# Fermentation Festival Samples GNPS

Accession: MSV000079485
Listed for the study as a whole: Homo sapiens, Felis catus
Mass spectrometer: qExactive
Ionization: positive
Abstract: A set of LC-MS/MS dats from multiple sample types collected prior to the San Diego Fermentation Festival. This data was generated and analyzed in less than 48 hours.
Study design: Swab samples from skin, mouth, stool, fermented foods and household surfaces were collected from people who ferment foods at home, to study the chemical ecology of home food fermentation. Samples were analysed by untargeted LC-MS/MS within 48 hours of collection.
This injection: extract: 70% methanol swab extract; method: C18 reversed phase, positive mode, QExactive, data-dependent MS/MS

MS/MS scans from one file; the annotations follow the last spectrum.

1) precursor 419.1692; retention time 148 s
107.0493;0.05 "C7H7O+"
145.0645;0.07 "C10H9O+"
159.0802;0.07
167.0701;0.47 "C9H11O3+"
173.0596;0.35 "C11H9O2+"
187.0750;0.12 "C12H11O2+"
189.1124;0.07
190.0624;0.08
203.0700;0.08 "C12H11O3+"
205.0857;0.46 "C12H13O3+"
217.0857;0.40 "C13H13O3+"
219.1017;0.06 "C13H15O3+"
247.0962;0.15 "C14H15O4+"
263.1065;0.06
291.1019;0.07 "C19H15O3+"
315.0858;0.43 "C17H15O6+"
323.1271;0.07
330.1090;1.00 "C18H18O6+•"
343.1172;0.09 "C19H19O6+ (C3H8O2 lost)"
351.1228;0.07 "C21H19O5+ (CH8O3 lost)"
383.1500;0.14
419.1663;0.09 "C22H27O8+ precursor"
2) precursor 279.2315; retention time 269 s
107.0858;0.37 "C8H11+"
109.1014;0.68 "C8H13+"
119.0856;0.15 "C9H11+"
121.1013;0.57
123.1166;0.17 "C9H15+"
127.1117;1.00 "C8H15O+"
131.0852;0.11 "C10H11+"
133.1012;0.12 "C10H13+"
135.1167;0.52 "C10H15+"
137.1324;0.14 "C10H17+"
145.1009;0.11 "C11H13+"
147.1166;0.16 "C11H15+"
149.0230;0.15
149.0960;0.14 "C10H13O+"
149.1322;0.31 "C11H17+"
151.1479;0.12 "C11H19+"
163.1115;0.21 "C11H15O+"
173.1318;0.11
233.2258;0.18 "C17H29+ (CH2O2 lost)"
243.2106;0.21 "C18H27+ (2 H2O lost)"
261.2208;0.38 "C18H29O+ (H2O lost)"
279.2313;0.45 "C18H31O2+ precursor"
3) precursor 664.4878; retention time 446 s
109.1013;0.33 "C8H13+"
123.1169;0.12 "C9H15+"
137.1328;0.05 "C10H17+"
167.1063;0.08 "C10H15O2+"
184.0735;0.06 "C5H15NO4P+"
211.2057;0.09 "C14H27O+"
239.2371;0.07 "C16H31O+"
254.2473;0.08 "C16H32NO+"
413.6991;0.05
481.2873;0.06
487.6880;0.06
523.4712;1.00 "C33H63O4+"
4) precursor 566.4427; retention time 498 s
107.0860;0.19 "C8H11+"
109.1015;0.26 "C8H13+"
121.1015;0.25
127.1118;0.54 "C8H15O+"
133.0857;0.07
133.1009;0.10 "C10H13+"
135.1168;0.25 "C10H15+"
147.1162;0.07 "C11H15+"
149.1318;0.07 "C11H17+"
243.1584;0.18 "C13H23O4+"
261.2214;0.23 "C18H29O+"
271.1903;1.00 "C15H27O4+"
281.2938;0.09
282.2770;0.30
283.2814;0.40
299.3069;0.06
309.3288;0.06
310.3067;0.28
311.3120;0.33
405.2988;0.31 "C25H41O4+"
433.3283;0.08
461.3630;0.27 "C29H49O4+"
5) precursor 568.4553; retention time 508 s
105.0703;0.07 "C8H9+"
107.0857;0.12 "C8H11+"
109.1015;0.27 "C8H13+"
119.0857;0.11 "C9H11+"
121.1013;0.13
123.1169;0.10 "C9H15+"
125.0961;0.07 "C8H13O+"
127.1118;0.43 "C8H15O+"
133.1012;0.09 "C10H13+"
135.1167;0.11 "C10H15+"
137.1325;0.07 "C10H17+"
149.1323;0.08 "C11H17+"
151.0752;0.13 "C9H11O2+"
161.1324;0.11 "C12H17+"
163.1116;0.07 "C11H15O+"
221.1528;0.06 "C14H21O2+"
263.2364;0.11 "C18H31O+"
271.1899;1.00 "C15H27O4+"
277.2168;0.12 "C18H29O2+"
407.3153;0.23 "C25H43O4+"
435.3464;0.29 "C27H47O4+"
463.3773;0.21 "C29H51O4+"
6) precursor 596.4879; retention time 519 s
107.0857;0.07 "C8H11+"
109.1015;0.27 "C8H13+"
121.1011;0.10
123.1169;0.10 "C9H15+"
127.1117;0.47 "C8H15O+"
133.1010;0.03
135.1166;0.07 "C10H15+"
137.1325;0.07 "C10H17+"
147.1172;0.03
149.1320;0.03
155.1425;0.07 "C10H19O+"
161.1324;0.06 "C12H17+"
163.1477;0.07 "C12H19+"
175.1481;0.03
245.2260;0.03
263.2371;0.13 "C18H31O+"
299.2211;1.00 "C17H31O4+"
407.3150;0.08 "C25H43O4+"
435.3463;0.29 "C27H47O4+"
463.3783;0.37 "C29H51O4+"
491.4044;0.03
596.4802;0.03
7) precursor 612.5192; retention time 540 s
107.0860;0.06 "C8H11+"
109.1014;0.51 "C8H13+"
121.1010;0.10
123.1170;0.11 "C9H15+"
135.1167;0.23 "C10H15+"
141.1278;0.08 "C9H17O+"
155.1427;0.30 "C10H19O+"
169.1584;0.20 "C11H21O+"
183.1743;0.08 "C12H23O+"
265.2526;0.09 "C18H33O+"
299.2208;0.07 "C17H31O4+"
313.2361;1.00
327.2518;0.12 "C19H35O4+"
353.2667;0.11
369.2979;0.24
395.3153;0.12 "C24H43O4+"
397.3321;0.08 "C24H45O4+"
409.3310;0.27 "C25H45O4+"
423.3461;0.25 "C26H47O4+"
479.4093;0.10 "C30H55O4+"
493.4236;0.22 "C31H57O4+"
507.4413;0.32 "C32H59O4+"
8) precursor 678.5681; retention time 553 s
107.0859;0.10 "C8H11+"
109.1013;0.63 "C8H13+"
121.1013;0.45
123.1168;0.28 "C9H15+"
133.1006;0.19 "C10H13+"
135.1169;0.43 "C10H15+"
137.1324;0.21 "C10H17+"
149.1322;0.12 "C11H17+"
237.2213;0.28 "C16H29O+"
254.2847;0.37 "C17H36N+"
268.2989;0.21 "C18H38N+"
282.3155;0.39 "C19H40N+"
284.2661;0.11
381.2994;1.00 "C23H41O4+"
383.3148;0.40 "C23H43O4+"
407.3137;0.53
433.3314;0.10 "C27H45O4+"
464.5186;0.28 "C32H66N+"
482.5282;0.57 "C32H68NO+"
506.5651;0.10 "C35H72N+"
545.4571;0.12 "C35H61O4+"
573.4838;0.27
9) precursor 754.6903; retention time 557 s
109.1013;0.83 "C8H13+"
111.1170;0.22 "C8H15+"
123.1169;0.42 "C9H15+"
125.1328;0.07 "C9H17+"
137.1324;0.33 "C10H17+"
155.1429;0.29 "C10H19O+"
165.1644;0.06 "C12H21+"
169.1583;0.07 "C11H21O+"
183.1741;0.20 "C12H23O+"
211.2054;0.18 "C14H27O+"
225.2215;0.09 "C15H29O+"
239.2368;0.15 "C16H31O+"
447.3466;0.09
453.3934;0.34 "C28H53O4+"
467.4108;0.38 "C29H55O4+"
481.4238;1.00 "C30H57O4+"
495.4402;0.65 "C31H59O4+"
509.4565;0.53 "C32H61O4+"
523.4706;0.08 "C33H63O4+"
537.4859;0.47 "C34H65O4+"
551.5024;0.14 "C35H67O4+"
565.5197;0.31 "C36H69O4+"
10) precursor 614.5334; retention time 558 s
109.1014;0.75 "C8H13+"
111.1171;0.16 "C8H15+"
113.0964;0.21 "C7H13O+"
123.1166;0.37 "C9H15+"
127.1116;0.39 "C8H15O+"
137.1326;0.24 "C10H17+"
155.1423;0.36 "C10H19O+"
183.1741;0.23 "C12H23O+"
211.2055;0.19 "C14H27O+"
309.2781;1.00 "C20H37O2+"
327.2543;0.33
341.2671;0.57
355.2837;0.95 "C21H39O4+"
369.2991;0.84 "C22H41O4+"
383.3152;0.18 "C23H43O4+"
397.3305;0.57 "C24H45O4+"
425.3591;0.49
439.3773;0.19 "C27H51O4+"
453.3929;0.28 "C28H53O4+"
467.4080;0.18 "C29H55O4+"
481.4250;0.31 "C30H57O4+"
509.4563;0.44 "C32H61O4+"
11) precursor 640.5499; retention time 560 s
107.0858;0.11 "C8H11+"
109.1015;0.44 "C8H13+"
111.1170;0.08 "C8H15+"
121.1016;0.29
123.1171;0.14 "C9H15+"
125.1329;0.10 "C9H17+"
135.1166;0.33 "C10H15+"
155.1430;0.10 "C10H19O+"
183.1745;0.08 "C12H23O+"
265.2522;0.09 "C18H33O+"
341.2678;1.00 "C20H37O4+"
341.3046;0.09 "C21H41O3+"
353.2686;0.14 "C21H37O4+"
369.2988;0.37 "C22H41O4+"
381.2990;0.28 "C23H41O4+"
397.3317;0.14 "C24H45O4+"
409.3281;0.14
423.3463;0.28 "C26H47O4+"
437.3593;0.12
451.3751;0.08
507.4422;0.45 "C32H59O4+"
535.4728;0.29 "C34H63O4+"
12) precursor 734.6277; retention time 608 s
105.0706;0.07 "C8H9+"
107.0856;0.27 "C8H11+"
109.1015;0.44 "C8H13+"
111.1168;0.07 "C8H15+"
121.1012;0.32
123.1169;0.21 "C9H15+"
135.1163;0.37 "C10H15+"
147.1177;0.08 "C11H15+"
149.1327;0.09 "C11H17+"
153.1280;0.06 "C10H17O+"
161.1329;0.06 "C12H17+"
163.1477;0.10 "C12H19+"
175.1480;0.08 "C13H19+"
189.1852;0.06 "C11H25O2+"
245.2273;0.06 "C18H29+"
263.2362;0.12 "C18H31O+"
265.2523;0.13 "C18H33O+"
432.5103;0.06
435.3457;0.95 "C27H47O4+"
437.3608;1.00 "C27H49O4+"
496.2259;0.06
601.5179;0.47 "C39H69O4+"
13) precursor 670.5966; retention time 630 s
109.1015;0.51 "C8H13+"
111.1172;0.16 "C8H15+"
113.0964;0.06 "C7H13O+"
123.1171;0.29 "C9H15+"
125.1325;0.04
137.1326;0.15 "C10H17+"
151.1481;0.05 "C11H19+"
211.2060;0.03
225.2214;0.09 "C15H29O+"
239.2369;0.24 "C16H31O+"
256.8244;0.02
369.2995;0.41 "C22H41O4+"
383.3148;0.58 "C23H43O4+"
397.3307;1.00 "C24H45O4+"
411.3465;0.59 "C25H47O4+"
425.3590;0.19
447.3499;0.02
509.4578;0.04
523.4669;0.05
537.4860;0.26 "C34H65O4+"
565.5164;0.35
573.2511;0.03

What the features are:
1 (419.1692): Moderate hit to syringaresinol, COc1cc(C2OCC3C(c4cc(OC)c(O)c(OC)c4)OCC23)cc(OC)c1O; C22H26O8 as [M+H]+. The formula is firmer than the structure. Belongs to Lignans, neolignans and related compounds / Furanoid lignans.
2 (279.2315): Formula C18H30O2 ([M+H]+), rings plus double bonds: 4. No structure assigned.
3 (664.4878): The ion is best explained as C35H71NO8P+.
4 (566.4427): [M+NH4]+ of TG 30:3, C33H56O6 (rule-based lipid annotation). Sum composition; the individual chains are not resolved.
5 (568.4553): [M+NH4]+ of TG 30:2, C33H58O6 (rule-based lipid annotation).
6 (596.4879): triacylglycerol; TG 32:2; C35H62O6; [M+NH4]+.
7 (612.5192): [M+NH4]+ of TG 33:1, C36H66O6 (rule-based lipid annotation).
8 (678.5681): Level 4: C41H76NO6+.
9 (754.6903): Lipid: TG 43:0 (C46H88O6, [M+NH4]+). Only the total of carbons and double bonds is known.
10 (614.5334): [M+NH4]+ of TG 33:0, C36H68O6 (rule-based lipid annotation). Sum composition; the individual chains are not resolved.
11 (640.5499): [M+NH4]+ of TG 35:1, C38H70O6 (rule-based lipid annotation). Only the total of carbons and double bonds is known.
12 (734.6277): triacylglycerol; TG 42:3; C45H80O6; [M+NH4]+. Only the total of carbons and double bonds is known.
13 (670.5966): triacylglycerol; TG 37:0; C40H76O6; [M+NH4]+. Only the total of carbons and double bonds is known.
